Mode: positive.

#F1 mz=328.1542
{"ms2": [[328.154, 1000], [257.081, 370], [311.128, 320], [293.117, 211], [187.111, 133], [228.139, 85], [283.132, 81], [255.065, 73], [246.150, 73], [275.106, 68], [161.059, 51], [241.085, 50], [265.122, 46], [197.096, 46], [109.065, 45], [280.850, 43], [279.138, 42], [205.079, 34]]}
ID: Ion formula C19H22NO4+; adduct and structure open. Confidence 0.96. Observed at 2.8 min.
Peak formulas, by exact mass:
  328.154 C19H22NO4+ (precursor)
  311.128 C19H19O4+
  293.117 C19H17O3+
  283.132 C18H19O3+
  275.106 C19H15O2+
  265.122 C18H17O2+
  257.081 C15H13O4+
  255.065 C15H11O4+
  241.085 C15H13O3+
  228.139 C15H18NO+
  197.096 C14H13O+
  187.111 C13H15O+
  161.059 C10H9O2+
  109.065 C7H9O+

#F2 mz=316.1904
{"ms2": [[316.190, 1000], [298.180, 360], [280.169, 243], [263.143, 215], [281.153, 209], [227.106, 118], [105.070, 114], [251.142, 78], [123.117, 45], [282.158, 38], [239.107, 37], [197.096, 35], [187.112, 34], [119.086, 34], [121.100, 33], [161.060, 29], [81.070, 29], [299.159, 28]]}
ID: Ion formula C19H26NO3+; adduct and structure open. Confidence 0.98. Observed at 2.9 min.
Peak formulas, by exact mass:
  316.190 C19H26NO3+ (precursor)
  298.180 C19H24NO2+
  281.153 C19H21O2+
  280.169 C19H22NO+
  263.143 C19H19O+
  251.142 C18H19O+
  239.107 C16H15O2+
  227.106 C15H15O2+
  197.096 C14H13O+
  187.112 C13H15O+
  161.060 C10H9O2+
  123.117 C9H15+
  121.100 C9H13+
  119.086 C9H11+
  105.070 C8H9+
  81.070 C6H9+

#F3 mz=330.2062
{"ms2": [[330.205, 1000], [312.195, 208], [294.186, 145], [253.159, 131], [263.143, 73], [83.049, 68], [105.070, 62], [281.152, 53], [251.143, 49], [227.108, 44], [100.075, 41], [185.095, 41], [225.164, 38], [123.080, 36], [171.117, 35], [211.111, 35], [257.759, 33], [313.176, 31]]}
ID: Ion formula C20H28NO3+; adduct and structure open. Confidence 0.96. Observed at 2.9 min.
Candidates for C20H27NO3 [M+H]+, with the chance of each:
  Hetisine, C=C1CC23CC4C5C6(C)CC(O)CC57C(C2C(O)C1C(O)C37)N4C6 0.16
  other 0.84
Peak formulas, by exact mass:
  330.205 C20H28NO3+ (precursor)
  312.195 C20H26NO2+
  294.186 C20H24NO+
  263.143 C19H19O+
  253.159 C18H21O+
  251.143 C18H19O+
  225.164 C17H21+
  211.111 C15H15O+
  185.095 C13H13O+
  171.117 C13H15+
  123.080 C8H11O+
  105.070 C8H9+
  100.075 C5H10NO+
  83.049 C5H7O+

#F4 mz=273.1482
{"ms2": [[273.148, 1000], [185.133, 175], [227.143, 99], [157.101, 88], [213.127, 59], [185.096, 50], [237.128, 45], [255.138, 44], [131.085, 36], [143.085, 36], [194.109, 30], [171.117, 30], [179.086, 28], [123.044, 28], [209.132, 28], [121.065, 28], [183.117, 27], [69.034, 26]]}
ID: Ion formula C17H21O3+; adduct and structure open. Confidence 1.00. Observed at 2.9 min.
Peak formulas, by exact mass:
  273.148 C17H21O3+ (precursor)
  255.138 C17H19O2+
  227.143 C16H19O+
  213.127 C15H17O+
  209.132 C16H17+
  194.109 C15H14+•
  185.133 C14H17+
  185.096 C13H13O+
  183.117 C14H15+
  179.086 C14H11+
  171.117 C13H15+
  157.101 C12H13+
  143.085 C11H11+
  131.085 C10H11+
  123.044 C7H7O2+
  121.065 C8H9O+
  69.034 C4H5O+

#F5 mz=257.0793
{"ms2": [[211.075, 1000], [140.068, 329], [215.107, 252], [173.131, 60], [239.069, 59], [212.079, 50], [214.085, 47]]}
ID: No annotation. Observed at 3.0 min.

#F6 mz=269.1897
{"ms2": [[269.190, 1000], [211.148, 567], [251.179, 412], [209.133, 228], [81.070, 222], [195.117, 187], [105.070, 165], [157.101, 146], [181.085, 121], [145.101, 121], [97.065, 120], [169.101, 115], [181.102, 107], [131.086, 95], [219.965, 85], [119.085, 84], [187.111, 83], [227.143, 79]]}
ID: Ion formula C19H25O+; adduct and structure open. Confidence 1.00. Observed at 3.0 min.
Candidates, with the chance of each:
  CC12CCC3C(=CC=C4C=CCCC43C)C1CCC2=O as [M+H]+ 0.10
  CC12CCC3C(=CC=C4CC(O)CCC43C)C1CCC2=O as [M+H-H2O]+ 0.06
  other 0.84
Peak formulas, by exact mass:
  269.190 C19H25O+ (precursor)
  251.179 C19H23+
  227.143 C16H19O+
  211.148 C16H19+
  209.133 C16H17+
  195.117 C15H15+
  187.111 C13H15O+
  169.101 C13H13+
  157.101 C12H13+
  145.101 C11H13+
  131.086 C10H11+
  119.085 C9H11+
  105.070 C8H9+
  97.065 C6H9O+
  81.070 C6H9+

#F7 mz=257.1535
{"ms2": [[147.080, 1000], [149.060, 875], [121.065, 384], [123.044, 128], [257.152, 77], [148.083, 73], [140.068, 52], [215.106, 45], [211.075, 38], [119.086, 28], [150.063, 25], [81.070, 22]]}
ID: Ion formula probably C17H21O2+. Confidence 0.85. Observed at 3.0 min.
Peak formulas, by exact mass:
  257.152 C17H21O2+ (precursor)
  215.106 C14H15O2+
  149.060 C9H9O2+
  147.080 C10H11O+
  123.044 C7H7O2+
  121.065 C8H9O+

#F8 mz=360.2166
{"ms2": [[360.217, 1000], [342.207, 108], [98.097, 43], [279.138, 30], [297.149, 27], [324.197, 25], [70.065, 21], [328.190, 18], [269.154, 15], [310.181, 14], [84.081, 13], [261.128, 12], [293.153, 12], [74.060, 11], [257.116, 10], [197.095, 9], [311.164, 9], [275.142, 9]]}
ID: Ion formula C21H30NO4+; adduct and structure open. Confidence 0.97. Observed at 3.0 min.
Peak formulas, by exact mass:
  360.217 C21H30NO4+ (precursor)
  342.207 C21H28NO3+
  328.190 C20H26NO3+
  311.164 C20H23O3+
  297.149 C19H21O3+
  293.153 C20H21O2+
  279.138 C19H19O2+
  269.154 C18H21O2+
  261.128 C19H17O+
  257.116 C16H17O3+
  197.095 C14H13O+
  98.097 C6H12N+
  84.081 C5H10N+
  74.060 C3H8NO+
  70.065 C4H8N+

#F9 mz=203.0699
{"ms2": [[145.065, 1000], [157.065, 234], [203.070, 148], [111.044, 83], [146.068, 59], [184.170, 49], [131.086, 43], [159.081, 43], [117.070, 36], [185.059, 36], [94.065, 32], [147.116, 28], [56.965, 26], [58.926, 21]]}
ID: Ion formula C12H11O3+; adduct and structure open. Likely class: Naphthalenes. Confidence 1.00. Observed at 3.1 min.
Peak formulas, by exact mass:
  203.070 C12H11O3+ (precursor)
  159.081 C11H11O+
  157.065 C11H9O+
  145.065 C10H9O+
  131.086 C10H11+
  111.044 C6H7O2+

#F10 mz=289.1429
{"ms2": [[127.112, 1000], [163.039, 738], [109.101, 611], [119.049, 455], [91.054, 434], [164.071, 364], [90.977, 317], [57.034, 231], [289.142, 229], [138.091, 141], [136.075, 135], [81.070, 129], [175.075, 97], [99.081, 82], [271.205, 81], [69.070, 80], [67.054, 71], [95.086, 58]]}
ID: Ion C17H21O4+, likely [M+H]+ of C17H20O4; structure open. Confidence 0.94. Observed at 3.1 min.
Peak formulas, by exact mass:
  289.142 C17H21O4+ (precursor)
  175.075 C11H11O2+
  163.039 C9H7O3+
  127.112 C8H15O+
  119.049 C8H7O+
  109.101 C8H13+
  99.081 C6H11O+
  95.086 C7H11+
  91.054 C7H7+
  81.070 C6H9+
  69.070 C5H9+
  67.054 C5H7+
  57.034 C3H5O+

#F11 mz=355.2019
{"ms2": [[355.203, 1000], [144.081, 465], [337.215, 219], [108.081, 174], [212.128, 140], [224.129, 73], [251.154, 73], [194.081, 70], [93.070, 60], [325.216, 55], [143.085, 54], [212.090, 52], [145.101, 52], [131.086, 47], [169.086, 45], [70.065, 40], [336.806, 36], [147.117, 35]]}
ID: Ion formula C21H27N2O3+; adduct and structure open. Confidence 0.91. Observed at 3.1 min.
Peak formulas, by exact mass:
  355.203 C21H27N2O3+ (precursor)
  251.154 C17H19N2+
  224.129 C12H18NO3+
  212.128 C11H18NO3+
  194.081 C10H12NO3+
  169.086 C9H13O3+
  147.117 C11H15+
  145.101 C11H13+
  144.081 C10H10N+
  143.085 C11H11+
  131.086 C10H11+
  108.081 C7H10N+
  93.070 C7H9+
  70.065 C4H8N+

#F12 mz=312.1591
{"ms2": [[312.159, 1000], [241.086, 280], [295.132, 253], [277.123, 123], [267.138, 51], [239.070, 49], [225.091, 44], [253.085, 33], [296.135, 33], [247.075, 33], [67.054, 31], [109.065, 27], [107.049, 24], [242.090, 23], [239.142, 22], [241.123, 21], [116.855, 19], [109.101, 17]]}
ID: Ion formula C19H22NO3+; adduct and structure open. Confidence 0.99. Observed at 3.1 min.
Peak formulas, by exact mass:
  312.159 C19H22NO3+ (precursor)
  295.132 C19H19O3+
  277.123 C19H17O2+
  267.138 C18H19O2+
  253.085 C16H13O3+
  241.086 C15H13O3+
  239.142 C17H19O+
  239.070 C15H11O3+
  225.091 C15H13O2+
  109.101 C8H13+
  109.065 C7H9O+
  107.049 C7H7O+
  67.054 C5H7+

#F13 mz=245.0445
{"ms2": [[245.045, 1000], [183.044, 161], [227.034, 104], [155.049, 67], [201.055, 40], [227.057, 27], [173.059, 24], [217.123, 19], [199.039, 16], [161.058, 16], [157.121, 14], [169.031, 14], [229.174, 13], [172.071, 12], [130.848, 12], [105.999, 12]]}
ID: Ion C13H9O5+, likely [M+H]+ of C13H8O5; structure open. Confidence 0.92. Observed at 3.2 min.
Candidates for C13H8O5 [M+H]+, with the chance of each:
  Urolithin C, O=c1oc2cc(O)ccc2c2cc(O)c(O)cc12 0.50
  4,9,10-trihydroxybenzo[c]chromen-6-one, O=c1oc2c(O)cccc2c2c(O)c(O)ccc12 0.07
  other 0.43
Peak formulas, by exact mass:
  245.045 C13H9O5+ (precursor)
  227.034 C13H7O4+
  201.055 C12H9O3+
  199.039 C12H7O3+
  183.044 C12H7O2+
  173.059 C11H9O2+
  155.049 C11H7O+

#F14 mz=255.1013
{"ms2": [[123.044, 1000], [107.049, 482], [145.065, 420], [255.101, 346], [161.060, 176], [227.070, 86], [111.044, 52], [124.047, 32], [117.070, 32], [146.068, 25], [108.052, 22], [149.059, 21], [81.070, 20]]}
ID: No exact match. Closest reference: Equol, Oc1ccc(C2COc3cc(O)ccc3C2)cc1 ([M+H]+ 243.1016), shifted by +12.0000 (+C). (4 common, 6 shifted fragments) So [M+H]+ of C16H14O3. Treat the relationship as a lead only. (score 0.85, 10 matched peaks). Observed at 3.2 min.
Peak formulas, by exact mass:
  255.101 C16H15O3+ (precursor)
  161.060 C10H9O2+
  149.059 C9H9O2+
  145.065 C10H9O+
  123.044 C7H7O2+
  117.070 C9H9+
  107.049 C7H7O+

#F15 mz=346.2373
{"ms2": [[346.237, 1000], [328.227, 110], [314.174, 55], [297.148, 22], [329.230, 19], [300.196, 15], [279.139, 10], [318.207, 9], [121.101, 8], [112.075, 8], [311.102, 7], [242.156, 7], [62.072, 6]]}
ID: Ion formula C21H32NO3+; adduct and structure open. Confidence 0.98. Observed at 3.3 min.
Candidates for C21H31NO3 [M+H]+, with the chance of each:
  C=C1C2CCC3(C1O)C1CC4C5(C)CCC(O)C4(C1N(C)C5)C3C2O 0.13
  C=C1C2CC3(C1O)C1CC4C5CCC(O)C4(C1N(CC)C5)C3CC2O 0.06
  other 0.81
Peak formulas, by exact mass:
  346.237 C21H32NO3+ (precursor)
  328.227 C21H30NO2+
  300.196 C19H26NO2+
  121.101 C9H13+
  112.075 C6H10NO+

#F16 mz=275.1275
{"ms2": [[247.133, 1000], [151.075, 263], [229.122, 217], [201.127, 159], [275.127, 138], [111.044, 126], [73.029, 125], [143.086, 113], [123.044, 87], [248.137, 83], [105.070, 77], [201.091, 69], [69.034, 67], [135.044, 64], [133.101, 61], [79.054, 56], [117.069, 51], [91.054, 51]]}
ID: Ion formula C16H19O4+; adduct and structure open. Confidence 0.98. Observed at 3.3 min.
Peak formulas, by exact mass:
  275.127 C16H19O4+ (precursor)
  247.133 C15H19O3+
  229.122 C15H17O2+
  201.127 C14H17O+
  201.091 C13H13O2+
  151.075 C9H11O2+
  143.086 C11H11+
  135.044 C8H7O2+
  133.101 C10H13+
  123.044 C7H7O2+
  117.069 C9H9+
  111.044 C6H7O2+
  105.070 C8H9+
  91.054 C7H7+
  79.054 C6H7+
  73.029 C3H5O2+
  69.034 C4H5O+

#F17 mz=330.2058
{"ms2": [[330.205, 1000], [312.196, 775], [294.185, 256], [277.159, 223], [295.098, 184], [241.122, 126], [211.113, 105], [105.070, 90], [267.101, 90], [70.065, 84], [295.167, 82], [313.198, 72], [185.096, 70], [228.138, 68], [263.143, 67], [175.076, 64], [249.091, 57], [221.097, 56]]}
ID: Ion formula C20H28NO3+; adduct and structure open. Likely class: Prenol lipids. Confidence 0.99. Observed at 3.4 min.
Candidates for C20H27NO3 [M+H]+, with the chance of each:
  Hetisine, C=C1CC23CC4C5C6(C)CC(O)CC57C(C2C(O)C1C(O)C37)N4C6 0.14
  C=C1CC23C(O)C4C5C6(C)CC(O)CC57C(C2CC1C(O)C37)N4C6 0.04
  C=C1C2CC3(C1O)C1CC4C5(C)CCC(O)C4(C1NC5)C3CC2=O 0.03
  other 0.79
Peak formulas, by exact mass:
  330.205 C20H28NO3+ (precursor)
  312.196 C20H26NO2+
  294.185 C20H24NO+
  277.159 C20H21O+
  263.143 C19H19O+
  241.122 C16H17O2+
  228.138 C15H18NO+
  185.096 C13H13O+
  175.076 C11H11O2+
  105.070 C8H9+
  70.065 C4H8N+

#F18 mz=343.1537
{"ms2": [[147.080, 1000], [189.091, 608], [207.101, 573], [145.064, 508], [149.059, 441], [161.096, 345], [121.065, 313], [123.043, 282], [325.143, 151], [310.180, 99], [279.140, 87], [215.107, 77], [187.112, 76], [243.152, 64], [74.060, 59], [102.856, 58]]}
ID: Ion formula C20H23O5+; adduct and structure open. Confidence 1.00. Observed at 3.5 min.
Peak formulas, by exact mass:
  325.143 C20H21O4+
  215.107 C14H15O2+
  207.101 C12H15O3+
  189.091 C12H13O2+
  187.112 C13H15O+
  161.096 C11H13O+
  149.059 C9H9O2+
  147.080 C10H11O+
  145.064 C10H9O+
  123.043 C7H7O2+
  121.065 C8H9O+

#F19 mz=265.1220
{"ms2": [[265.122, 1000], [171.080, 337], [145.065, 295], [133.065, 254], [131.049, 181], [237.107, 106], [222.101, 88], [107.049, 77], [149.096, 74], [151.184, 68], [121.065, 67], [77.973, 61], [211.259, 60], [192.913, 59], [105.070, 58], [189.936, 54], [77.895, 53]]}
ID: Ion formula C18H17O2+; adduct and structure open. Confidence 1.00. Observed at 3.6 min.
Peak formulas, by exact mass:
  265.122 C18H17O2+ (precursor)
  171.080 C12H11O+
  149.096 C10H13O+
  145.065 C10H9O+
  133.065 C9H9O+
  131.049 C9H7O+
  121.065 C8H9O+
  107.049 C7H7O+
  105.070 C8H9+

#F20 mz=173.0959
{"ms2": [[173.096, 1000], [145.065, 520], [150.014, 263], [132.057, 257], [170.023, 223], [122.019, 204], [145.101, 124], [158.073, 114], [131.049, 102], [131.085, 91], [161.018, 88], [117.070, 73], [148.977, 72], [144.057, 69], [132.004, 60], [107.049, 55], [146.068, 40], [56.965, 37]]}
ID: Ion formula C12H13O+; adduct and structure open. Confidence 1.00. Observed at 3.6 min.
Peak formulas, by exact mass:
  173.096 C12H13O+ (precursor)
  158.073 C11H10O+•
  145.101 C11H13+
  145.065 C10H9O+
  144.057 C10H8O+•
  132.057 C9H8O+•
  131.085 C10H11+
  131.049 C9H7O+
  117.070 C9H9+
  107.049 C7H7O+

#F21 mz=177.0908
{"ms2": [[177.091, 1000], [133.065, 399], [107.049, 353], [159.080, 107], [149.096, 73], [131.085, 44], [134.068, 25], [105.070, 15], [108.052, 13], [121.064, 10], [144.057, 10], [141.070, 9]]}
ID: Ion formula C11H13O2+; adduct and structure open. Confidence 1.00. Observed at 3.6 min.
Candidates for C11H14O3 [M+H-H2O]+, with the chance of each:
  5-(4-hydroxyphenyl) valeric acid, O=C(O)CCCCc1ccc(O)cc1 0.13
  5-(3-hydroxyphenyl)pentanoic Acid, O=C(O)CCCCc1cccc(O)c1 0.12
  other 0.75
Peak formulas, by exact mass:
  177.091 C11H13O2+ (precursor)
  159.080 C11H11O+
  149.096 C10H13O+
  133.065 C9H9O+
  131.085 C10H11+
  107.049 C7H7O+

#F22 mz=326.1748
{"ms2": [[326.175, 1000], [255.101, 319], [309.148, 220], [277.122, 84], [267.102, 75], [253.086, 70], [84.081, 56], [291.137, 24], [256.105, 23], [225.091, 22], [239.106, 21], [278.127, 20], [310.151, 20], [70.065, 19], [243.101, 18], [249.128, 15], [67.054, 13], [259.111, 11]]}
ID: Ion formula C20H24NO3+; adduct and structure open. Confidence 0.96. Observed at 3.7 min.
Peak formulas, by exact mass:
  326.175 C20H24NO3+ (precursor)
  309.148 C20H21O3+
  291.137 C20H19O2+
  277.122 C19H17O2+
  267.102 C17H15O3+
  255.101 C16H15O3+
  253.086 C16H13O3+
  243.101 C15H15O3+
  239.106 C16H15O2+
  225.091 C15H13O2+
  84.081 C5H10N+
  70.065 C4H8N+

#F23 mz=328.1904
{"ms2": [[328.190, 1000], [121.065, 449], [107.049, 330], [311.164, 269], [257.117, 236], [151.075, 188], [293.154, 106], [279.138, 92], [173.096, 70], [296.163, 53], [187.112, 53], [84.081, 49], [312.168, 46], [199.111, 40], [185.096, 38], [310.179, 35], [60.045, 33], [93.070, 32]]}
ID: Ion formula C20H26NO3+; adduct and structure open. Confidence 0.94. Observed at 3.7 min.
Peak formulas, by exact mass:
  328.190 C20H26NO3+ (precursor)
  311.164 C20H23O3+
  310.179 C20H24NO2+
  296.163 C19H22NO2+
  293.154 C20H21O2+
  279.138 C19H19O2+
  257.117 C16H17O3+
  199.111 C14H15O+
  187.112 C13H15O+
  185.096 C13H13O+
  173.096 C12H13O+
  151.075 C9H11O2+
  121.065 C8H9O+
  107.049 C7H7O+
  93.070 C7H9+
  84.081 C5H10N+
  60.045 C2H6NO+

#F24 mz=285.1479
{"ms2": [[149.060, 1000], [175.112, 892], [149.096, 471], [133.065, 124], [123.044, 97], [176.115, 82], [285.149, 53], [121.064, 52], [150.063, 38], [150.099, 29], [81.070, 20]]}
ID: Ion formula C18H21O3+; adduct and structure open. Confidence 1.00. Observed at 3.8 min.
Peak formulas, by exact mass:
  285.149 C18H21O3+ (precursor)
  175.112 C12H15O+
  149.096 C10H13O+
  149.060 C9H9O2+
  133.065 C9H9O+
  123.044 C7H7O2+
  121.064 C8H9O+

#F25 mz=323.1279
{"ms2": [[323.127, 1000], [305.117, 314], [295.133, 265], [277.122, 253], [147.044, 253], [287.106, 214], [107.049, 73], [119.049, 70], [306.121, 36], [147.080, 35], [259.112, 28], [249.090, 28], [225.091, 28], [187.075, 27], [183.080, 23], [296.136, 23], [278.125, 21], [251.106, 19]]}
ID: Ion formula C20H19O4+; adduct and structure open. Confidence 1.00. Observed at 3.8 min.
Peak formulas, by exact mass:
  323.127 C20H19O4+ (precursor)
  305.117 C20H17O3+
  295.133 C19H19O3+
  287.106 C20H15O2+
  277.122 C19H17O2+
  259.112 C19H15O+
  251.106 C17H15O2+
  249.090 C17H13O2+
  225.091 C15H13O2+
  187.075 C12H11O2+
  183.080 C13H11O+
  147.080 C10H11O+
  147.044 C9H7O2+
  119.049 C8H7O+
  107.049 C7H7O+

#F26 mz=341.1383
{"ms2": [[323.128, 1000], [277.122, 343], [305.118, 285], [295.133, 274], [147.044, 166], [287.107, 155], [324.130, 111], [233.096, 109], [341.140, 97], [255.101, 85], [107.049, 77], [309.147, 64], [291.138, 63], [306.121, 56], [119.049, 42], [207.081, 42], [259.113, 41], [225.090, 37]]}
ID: Ion formula C20H21O5+; adduct and structure open. Confidence 1.00. Observed at 3.8 min.
Peak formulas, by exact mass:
  341.140 C20H21O5+ (precursor)
  323.128 C20H19O4+
  305.118 C20H17O3+
  295.133 C19H19O3+
  287.107 C20H15O2+
  277.122 C19H17O2+
  255.101 C16H15O3+
  233.096 C17H13O+
  207.081 C15H11O+
  147.044 C9H7O2+
  119.049 C8H7O+
  107.049 C7H7O+

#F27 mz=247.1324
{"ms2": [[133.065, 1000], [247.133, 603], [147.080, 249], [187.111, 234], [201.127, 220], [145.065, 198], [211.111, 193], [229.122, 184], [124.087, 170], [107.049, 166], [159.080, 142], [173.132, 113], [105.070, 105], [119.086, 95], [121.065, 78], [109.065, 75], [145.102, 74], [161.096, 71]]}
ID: Ion formula C15H19O3+; adduct and structure open. Confidence 0.99. Observed at 3.9 min.
Peak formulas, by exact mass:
  247.133 C15H19O3+ (precursor)
  229.122 C15H17O2+
  211.111 C15H15O+
  201.127 C14H17O+
  187.111 C13H15O+
  173.132 C13H17+
  161.096 C11H13O+
  159.080 C11H11O+
  147.080 C10H11O+
  145.065 C10H9O+
  133.065 C9H9O+
  121.065 C8H9O+
  119.086 C9H11+
  109.065 C7H9O+
  107.049 C7H7O+
  105.070 C8H9+

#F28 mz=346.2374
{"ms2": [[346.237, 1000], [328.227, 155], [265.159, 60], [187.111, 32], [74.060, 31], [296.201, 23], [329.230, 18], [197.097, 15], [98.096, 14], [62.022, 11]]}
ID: Ion C21H32NO3+, likely [M+H]+ of C21H31NO3; structure open. Confidence 0.93. Observed at 3.9 min.
Peak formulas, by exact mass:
  346.237 C21H32NO3+ (precursor)
  328.227 C21H30NO2+
  296.201 C20H26NO+
  265.159 C19H21O+
  187.111 C13H15O+
  98.096 C6H12N+
  74.060 C3H8NO+

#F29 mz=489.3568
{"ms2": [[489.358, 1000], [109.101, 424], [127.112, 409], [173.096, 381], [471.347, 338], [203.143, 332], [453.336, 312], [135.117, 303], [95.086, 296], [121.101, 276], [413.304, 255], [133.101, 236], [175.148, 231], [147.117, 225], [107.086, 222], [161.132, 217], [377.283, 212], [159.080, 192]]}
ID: Ion formula C30H49O5+; adduct and structure open. Confidence 0.99. Observed at 4.2 min.
Peak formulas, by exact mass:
  489.358 C30H49O5+ (precursor)
  471.347 C30H47O4+
  453.336 C30H45O3+
  413.304 C27H41O3+
  377.283 C27H37O+
  203.143 C14H19O+
  175.148 C13H19+
  173.096 C12H13O+
  161.132 C12H17+
  159.080 C11H11O+
  147.117 C11H15+
  135.117 C10H15+
  133.101 C10H13+
  127.112 C8H15O+
  121.101 C9H13+
  109.101 C8H13+
  107.086 C8H11+
  95.086 C7H11+

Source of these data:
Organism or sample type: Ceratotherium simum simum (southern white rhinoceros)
Acquired on: Q Exactive
Preparation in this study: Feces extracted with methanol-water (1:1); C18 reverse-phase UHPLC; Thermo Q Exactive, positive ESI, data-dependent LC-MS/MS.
Sex: male
Method: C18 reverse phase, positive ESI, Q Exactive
Health: healthy
Material: feces
Extract: methanol-water (1:1)
Title: SD Zoo - Rhino fecal samples 2019
